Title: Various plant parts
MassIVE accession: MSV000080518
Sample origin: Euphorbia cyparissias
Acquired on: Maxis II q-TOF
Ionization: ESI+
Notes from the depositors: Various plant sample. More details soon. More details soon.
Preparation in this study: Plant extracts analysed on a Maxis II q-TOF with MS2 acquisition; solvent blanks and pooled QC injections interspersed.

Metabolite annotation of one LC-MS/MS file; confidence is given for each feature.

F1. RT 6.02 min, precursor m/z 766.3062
(505.2100,100) "C26H33O10+"; (477.2133,89); (297.1492,74) "C19H21O3+"; (627.2430,71) "C33H39O12+ (loss of C7H9NO2)"; (343.1543,53) "C20H23O5+"; (385.1656,45); (325.1410,45) "C20H21O4+"; (105.0343,43) "C7H5O+"; (123.0793,40) "C8H11O+"; (445.1858,38)
Result: Ion C40H48NO14+, likely [M+NH4]+ of C40H44O14; structure open. Estimated probability 0.94.

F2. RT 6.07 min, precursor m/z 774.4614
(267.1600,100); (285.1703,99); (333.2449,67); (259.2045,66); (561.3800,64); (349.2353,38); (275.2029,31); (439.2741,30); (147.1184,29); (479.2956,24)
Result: No confident match or formula.

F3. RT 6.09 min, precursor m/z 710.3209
(105.0345,100) "C7H5O+"; (493.2240,49); (311.1653,43) "C20H23O3+"; (283.1694,32) "C19H23O2+"; (293.1541,25) "C20H21O2+"; (675.2821,21) "C38H43O11+ (loss of H2O + NH3)"; (265.1591,20) "C19H21O+"; (433.2011,19); (329.1747,16) "C20H25O4+"; (475.2112,15)
Result: Ion C38H48NO12+, likely [M+NH4]+ of C38H44O12; structure open. Estimated probability 0.98.

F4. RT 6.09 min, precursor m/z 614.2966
(475.2342,100) "C26H35O8+ (loss of C7H9NO2)"; (295.1698,39) "C20H23O2+"; (313.1805,33) "C20H25O3+"; (249.1120,29) "C14H17O4+"; (267.1743,27) "C19H23O+"; (309.1333,22) "C16H21O6+"; (189.0911,21) "C12H13O2+"; (355.1911,20) "C22H27O4+"; (285.1850,19) "C19H25O2+"; (476.2369,18)
Result: Ion C33H44NO10+, likely [M+NH4]+ of C33H40O10; structure open. Estimated probability 0.99.

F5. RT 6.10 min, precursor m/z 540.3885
(109.1016,100) "C8H13+"; (147.1173,90) "C11H15+"; (159.1177,90) "C12H15+"; (133.1007,89); (505.3528,86) "C30H49O6+ (loss of H2O + NH3)"; (121.1008,82); (125.0951,77) "C8H13O+"; (145.0998,68) "C11H13+"; (107.0864,67) "C8H11+"; (105.0700,61) "C8H9+"
Result: Ion formula C30H54NO7+; adduct and structure open. Estimated probability 0.95.

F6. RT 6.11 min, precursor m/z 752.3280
(311.1642,100) "C20H23O3+"; (293.1543,85) "C20H21O2+"; (105.0337,64) "C7H5O+"; (717.2935,52) "C40H45O12+ (loss of H2O + NH3)"; (553.2437,48) "C31H37O9+ (loss of C9H13NO4)"; (371.1858,44) "C22H27O5+"; (413.1955,43) "C24H29O6+"; (353.1733,41) "C22H25O4+"; (283.1692,36) "C19H23O2+"; (265.1587,32) "C19H21O+"
Result: Ion C40H50NO13+, likely [M+NH4]+ of C40H46O13; structure open. Estimated probability 0.96.

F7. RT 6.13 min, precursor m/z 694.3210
(555.2569,100) "C31H39O9+ (loss of C7H9NO2)"; (313.1780,72) "C20H25O3+"; (105.0336,64) "C7H5O+"; (295.1706,46) "C20H23O2+"; (355.1918,32); (331.1888,24) "C20H27O4+"; (109.1004,23) "C8H13+"; (373.1996,22) "C22H29O5+"; (435.2189,21); (433.2242,21)
Result: Ion formula C38H48NO11+; adduct and structure open. Estimated probability 0.98.

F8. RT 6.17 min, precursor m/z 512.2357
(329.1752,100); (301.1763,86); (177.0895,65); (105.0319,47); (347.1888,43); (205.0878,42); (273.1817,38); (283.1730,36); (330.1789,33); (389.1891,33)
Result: Unassigned.

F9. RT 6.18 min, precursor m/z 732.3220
(293.1522,100) "C20H21O2+"; (311.1642,78) "C20H23O3+"; (105.0339,61) "C7H5O+"; (265.1617,60) "C12H25O6+"; (371.1837,56) "C22H27O5+"; (655.2733,41) "C35H43O12+ (loss of C2H7NO2)"; (353.1744,41) "C22H25O4+"; (413.1968,36); (431.2022,34) "C24H31O7+"; (283.1698,26) "C19H23O2+"
Result: Ion C37H50NO14+, likely [M+NH4]+ of C37H46O14; structure open. Estimated probability 0.97.

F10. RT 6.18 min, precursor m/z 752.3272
(293.1536,100) "C20H21O2+"; (311.1645,98) "C20H23O3+"; (717.2905,75) "C40H45O12+ (loss of H2O + NH3)"; (105.0339,60) "C7H5O+"; (413.1952,58) "C24H29O6+"; (353.1757,54); (371.1843,43) "C22H27O5+"; (431.2055,40) "C24H31O7+"; (613.2633,36) "C33H41O11+ (loss of C7H9NO2)"; (265.1585,36) "C19H21O+"
Result: Ion C40H50NO13+, likely [M+NH4]+ of C40H46O13; structure open. Estimated probability 0.95.

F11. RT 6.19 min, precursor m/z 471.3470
(471.3477,100) "precursor"; (355.2630,68) "C24H35O2+ (loss of C6H12O2)"; (437.3418,38); (109.1006,26) "C8H13+"; (453.3377,17) "C30H45O3+ (loss of H2O)"; (159.1166,15) "C12H15+"; (419.3296,13); (173.1328,13) "C13H17+"; (161.1327,12) "C12H17+"; (123.1168,11) "C9H15+"
Result: Ion formula C30H47O4+; adduct and structure open. Estimated probability 1.00.

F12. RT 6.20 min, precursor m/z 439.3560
(439.3570,100) "precursor"; (147.1168,30) "C11H15+"; (421.3479,4) "C30H45O+ (loss of H2O)"; (109.0991,2) "C8H13+"; (339.2711,2) "C24H35O+ (loss of C6H12O)"; (403.3336,2) "C30H43+ (loss of 2 H2O)"; (189.1614,2) "C14H21+"; (357.2845,2); (187.1501,2); (121.1027,2)
Result: Ion formula C30H47O2+; adduct and structure open. Estimated probability 0.97.

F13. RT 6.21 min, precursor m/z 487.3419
(487.3432,100) "precursor"; (469.3335,19) "C30H45O4+ (loss of H2O)"; (221.1544,18) "C14H21O2+"; (453.3259,8); (471.3451,7); (109.1000,7) "C8H13+"; (203.1445,7) "C14H19O+"; (159.1161,6) "C12H15+"; (451.3282,6); (371.2528,6)
Result: Ion formula C30H47O5+; adduct and structure open. Estimated probability 0.90.

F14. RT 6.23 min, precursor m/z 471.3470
(471.3474,100) "precursor"; (355.2639,69) "C24H35O2+ (loss of C6H12O2)"; (437.3412,44); (109.1015,26) "C8H13+"; (453.3363,19) "C30H45O3+ (loss of H2O)"; (419.3318,13); (356.2664,12); (201.1648,11) "C15H21+"; (173.1332,11) "C13H17+"; (135.1168,10) "C10H15+"
Result: Ion formula C30H47O4+; adduct and structure open. Estimated probability 1.00.

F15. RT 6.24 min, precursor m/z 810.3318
(429.1886,100); (309.1483,92) "C20H21O3+"; (369.1707,51); (327.1612,47); (105.0343,40) "C7H5O+"; (549.2298,35) "C28H37O11+"; (551.2251,32) "C31H35O9+"; (291.1377,31) "C20H19O2+"; (281.1521,29) "C19H21O2+"; (387.1806,29) "C22H27O6+"
Result: Ion formula C42H52NO15+; adduct and structure open. Estimated probability 0.98.

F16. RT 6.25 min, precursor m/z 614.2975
(475.2354,100) "C26H35O8+ (loss of C7H9NO2)"; (295.1699,24) "C20H23O2+"; (313.1805,20) "C20H25O3+"; (249.1124,17) "C14H17O4+"; (267.1743,15) "C19H23O+"; (355.1903,15) "C22H27O4+"; (476.2359,13); (285.1844,12) "C19H25O2+"; (309.1328,11) "C16H21O6+"; (189.0906,11) "C12H13O2+"
Result: Ion C33H44NO10+, likely [M+NH4]+ of C33H40O10; structure open. Estimated probability 0.99.

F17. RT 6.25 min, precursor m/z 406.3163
(263.2363,100) "C18H31O+ (loss of C3H13NO5)"; (229.1437,54); (245.2262,46) "C18H29+ (loss of C3H15NO6)"; (337.2719,28); (355.2834,27); (109.1014,16) "C8H13+"; (123.1173,10) "C9H15+"; (264.2391,9); (155.1428,8) "C10H19O+"; (155.1081,7) "C9H15O2+"
Result: Ion C21H44NO6+, likely [M+NH4]+ of C21H40O6; structure open. Estimated probability 0.98.

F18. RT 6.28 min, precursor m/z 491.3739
(473.3623,100) "C30H49O4+ (loss of H2O)"; (455.3525,50) "C30H47O3+ (loss of 2 H2O)"; (439.3561,35); (474.3664,28); (491.3720,23) "precursor"; (456.3554,21); (175.1477,16) "C13H19+"; (147.1162,15) "C11H15+"; (109.1013,13) "C8H13+"; (121.1013,13)
Result: Best ion formula, uncertain: C30H51O5+. Estimated probability 0.76.

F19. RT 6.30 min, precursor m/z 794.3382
(293.1528,100) "C20H21O2+"; (311.1637,95) "C20H23O3+"; (283.1668,62) "C19H23O2+"; (105.0343,57) "C7H5O+"; (655.2706,52) "C35H43O12+ (loss of C7H9NO2)"; (265.1604,51) "C19H21O+"; (353.1772,36); (413.1934,36); (415.1943,32); (371.1849,29) "C22H27O5+"
Result: Ion formula C42H52NO14+; adduct and structure open. Estimated probability 0.99.

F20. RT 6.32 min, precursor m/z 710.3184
(311.1648,100) "C20H23O3+"; (105.0341,99) "C7H5O+"; (433.2009,57); (293.1539,54) "C20H21O2+"; (451.2120,47); (283.1696,47) "C19H23O2+"; (329.1753,41) "C20H25O4+"; (633.2691,41) "C36H41O10+ (loss of C2H7NO2)"; (615.2605,40) "C36H39O9+ (loss of C2H9NO3)"; (493.2215,38)
Result: Ion C38H48NO12+, likely [M+NH4]+ of C38H44O12; structure open. Estimated probability 0.98.

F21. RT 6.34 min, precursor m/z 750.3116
(611.2498,100) "C33H39O11+ (loss of C7H9NO2)"; (489.2122,86) "C26H33O9+"; (281.1532,74) "C19H21O2+"; (309.1485,68) "C20H21O3+"; (299.1634,64) "C19H23O3+"; (327.1595,61) "C20H23O4+"; (105.0334,49) "C7H5O+"; (341.1741,48) "C21H25O4+"; (369.1689,44) "C22H25O5+"; (387.1805,33) "C22H27O6+"
Result: Ion C40H48NO13+, likely [M+NH4]+ of C40H44O13; structure open. Estimated probability 0.98.

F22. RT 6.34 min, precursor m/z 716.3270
(295.1684,100) "C20H23O2+"; (277.1590,79) "C20H21O+"; (267.1734,73) "C19H23O+"; (285.1839,58) "C19H25O2+"; (355.1898,56) "C22H27O4+"; (337.1798,50) "C22H25O3+"; (397.2006,41) "C24H29O5+"; (577.2626,39) "C30H41O11+ (loss of C7H9NO2)"; (415.2131,31); (327.1957,30) "C21H27O3+"
Result: Ion C37H50NO13+, likely [M+NH4]+ of C37H46O13; structure open. Estimated probability 0.97.

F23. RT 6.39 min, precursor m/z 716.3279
(295.1681,100) "C20H23O2+"; (277.1582,76) "C20H21O+"; (267.1736,66) "C19H23O+"; (355.1901,58) "C22H27O4+"; (577.2644,57) "C30H41O11+ (loss of C7H9NO2)"; (337.1785,51) "C22H25O3+"; (285.1845,44) "C19H25O2+"; (397.2011,39) "C24H29O5+"; (415.2106,38) "C24H31O6+"; (457.2211,36) "C26H33O7+"
Result: Ion C37H50NO13+, likely [M+NH4]+ of C37H46O13; structure open. Estimated probability 0.98.

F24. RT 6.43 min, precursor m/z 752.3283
(293.1537,100) "C20H21O2+"; (311.1639,99) "C20H23O3+"; (717.2926,81) "C40H45O12+ (loss of H2O + NH3)"; (413.1950,65) "C24H29O6+"; (353.1742,63) "C22H25O4+"; (371.1853,56) "C22H27O5+"; (105.0337,45) "C7H5O+"; (431.2067,45); (283.1684,39) "C19H23O2+"; (613.2640,39) "C33H41O11+ (loss of C7H9NO2)"
Result: Ion C40H50NO13+, likely [M+NH4]+ of C40H46O13; structure open. Estimated probability 0.95.

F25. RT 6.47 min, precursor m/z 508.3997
(473.3619,100) "C30H49O4+ (loss of H2O + NH3)"; (439.3568,65); (457.3657,63); (455.3518,27) "C30H47O3+ (loss of 2 H2O + NH3)"; (456.3547,19); (161.1328,17) "C12H17+"; (440.3585,16); (474.3651,16); (175.1495,14) "C13H19+"; (147.1188,12)
Result: Ion C30H54NO5+, likely [M+NH4]+ of C30H50O5; structure open. Estimated probability 0.98.

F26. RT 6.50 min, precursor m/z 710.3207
(311.1644,100) "C20H23O3+"; (105.0339,71) "C7H5O+"; (433.2011,64); (293.1535,57) "C20H21O2+"; (615.2591,57) "C36H39O9+ (loss of C2H9NO3)"; (283.1691,45) "C19H23O2+"; (451.2110,39) "C27H31O6+"; (493.2229,36); (675.2812,35) "C38H43O11+ (loss of H2O + NH3)"; (329.1741,33) "C20H25O4+"
Result: Ion C38H48NO12+, likely [M+NH4]+ of C38H44O12; structure open. Estimated probability 0.97.

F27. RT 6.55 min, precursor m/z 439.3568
(439.3571,100) "precursor"; (421.3471,10) "C30H45O+ (loss of H2O)"; (191.1808,5) "C14H23+"; (109.1016,4) "C8H13+"; (203.1816,4); (205.1944,3) "C15H25+"; (189.1638,3) "C14H21+"; (95.0873,3); (123.1176,3) "C9H15+"; (403.3347,2) "C30H43+ (loss of 2 H2O)"
Result: Ion formula C30H47O2+; adduct and structure open. Estimated probability 0.99.

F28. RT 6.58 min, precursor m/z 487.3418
(487.3420,100) "precursor"; (469.3303,32) "C30H45O4+ (loss of H2O)"; (453.3341,32); (471.3396,11); (121.1010,10); (135.1169,9) "C10H15+"; (203.1444,9) "C14H19O+"; (109.1004,9) "C8H13+"; (221.1532,9) "C14H21O2+"; (451.3176,9) "C30H43O3+ (loss of 2 H2O)"
Result: Ion formula C30H47O5+; adduct and structure open. Estimated probability 0.93.

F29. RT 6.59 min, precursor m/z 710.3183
(311.1636,100) "C20H23O3+"; (105.0339,90) "C7H5O+"; (633.2700,71) "C36H41O10+ (loss of C2H7NO2)"; (451.2119,58); (329.1740,56) "C20H25O4+"; (283.1688,54) "C19H23O2+"; (433.2018,50); (293.1530,47) "C20H21O2+"; (675.2798,43) "C38H43O11+ (loss of H2O + NH3)"; (493.2220,30)
Result: Ion C38H48NO12+, likely [M+NH4]+ of C38H44O12; structure open. Estimated probability 0.98.

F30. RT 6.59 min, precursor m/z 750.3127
(281.1533,100) "C19H21O2+"; (327.1582,95) "C20H23O4+"; (309.1487,92) "C20H21O3+"; (489.2123,86) "C26H33O9+"; (611.2470,80) "C33H39O11+ (loss of C7H9NO2)"; (299.1640,79) "C19H23O3+"; (105.0335,73) "C7H5O+"; (341.1739,59) "C21H25O4+"; (369.1701,55) "C22H25O5+"; (387.1786,42) "C22H27O6+"
Result: Ion C40H48NO13+, likely [M+NH4]+ of C40H44O13; structure open. Estimated probability 0.98.
